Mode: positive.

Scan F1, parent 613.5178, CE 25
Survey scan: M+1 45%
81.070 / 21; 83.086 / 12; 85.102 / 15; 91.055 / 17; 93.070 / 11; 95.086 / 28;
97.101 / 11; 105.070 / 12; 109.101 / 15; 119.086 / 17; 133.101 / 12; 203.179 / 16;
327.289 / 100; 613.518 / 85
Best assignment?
Composition C40H69O4+; not identified further. Likely class: Glycerolipids. Observed at 623 s.

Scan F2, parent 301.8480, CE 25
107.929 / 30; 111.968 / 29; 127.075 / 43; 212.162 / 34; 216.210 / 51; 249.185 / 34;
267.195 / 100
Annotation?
Unassigned. Observed at 631 s.

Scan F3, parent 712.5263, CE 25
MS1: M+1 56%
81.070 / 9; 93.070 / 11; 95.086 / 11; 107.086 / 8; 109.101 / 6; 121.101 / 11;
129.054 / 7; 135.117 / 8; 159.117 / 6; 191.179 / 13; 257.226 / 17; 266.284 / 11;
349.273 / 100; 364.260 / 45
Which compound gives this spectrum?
Main product ions: 364.260 C18H39NO4P+, 349.273 C22H37O3+, 257.226 C19H29+, 191.179 C14H23+, 121.101 C9H13+, 93.070 C7H9+. Composition C40H75NO7P+; not identified further. Likely class: Glycerophospholipids. Observed at 640 s.

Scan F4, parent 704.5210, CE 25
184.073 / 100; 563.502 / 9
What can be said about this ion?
Composition C38H75NO8P+; not identified further. Likely class: Glycerophospholipids. Observed at 621 s.

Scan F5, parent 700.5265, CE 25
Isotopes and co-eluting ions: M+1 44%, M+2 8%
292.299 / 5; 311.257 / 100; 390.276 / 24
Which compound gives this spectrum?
Lipid PE O-34:3 (C39H74NO7P, [M+H]+); chains and positions are not fixed. Observed at 621 s.

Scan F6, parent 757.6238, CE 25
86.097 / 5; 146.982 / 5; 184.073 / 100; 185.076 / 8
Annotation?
Lipid SM 38:2;O2 (C43H85N2O6P, [M+H]+); chains and positions are not fixed. Observed at 627 s.

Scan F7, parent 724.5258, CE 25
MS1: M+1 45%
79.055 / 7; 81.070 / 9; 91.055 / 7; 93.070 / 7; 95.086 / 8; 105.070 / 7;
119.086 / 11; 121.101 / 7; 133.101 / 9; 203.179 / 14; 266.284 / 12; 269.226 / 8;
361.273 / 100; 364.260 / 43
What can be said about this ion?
Assigned ions: 361.273 C23H37O3+, 266.284 C18H36N+, 203.179 C15H23+, 133.101 C10H13+, 119.086 C9H11+, 81.070 C6H9+. Composition C41H75NO7P+; not identified further. Likely class: Glycerophospholipids. Observed at 619 s.

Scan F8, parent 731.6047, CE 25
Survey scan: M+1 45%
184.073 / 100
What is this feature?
sphingomyelin; SM 36:1;O2; C41H83N2O6P; [M+H]+. Observed at 627 s.

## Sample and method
Organism or sample type: Homo sapiens
Instrument: ABI Sciex 6600 TripleTOF
Strain: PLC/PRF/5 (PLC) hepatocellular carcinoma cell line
Material: Cultured cells
Genotype: circLARP2 knockout
This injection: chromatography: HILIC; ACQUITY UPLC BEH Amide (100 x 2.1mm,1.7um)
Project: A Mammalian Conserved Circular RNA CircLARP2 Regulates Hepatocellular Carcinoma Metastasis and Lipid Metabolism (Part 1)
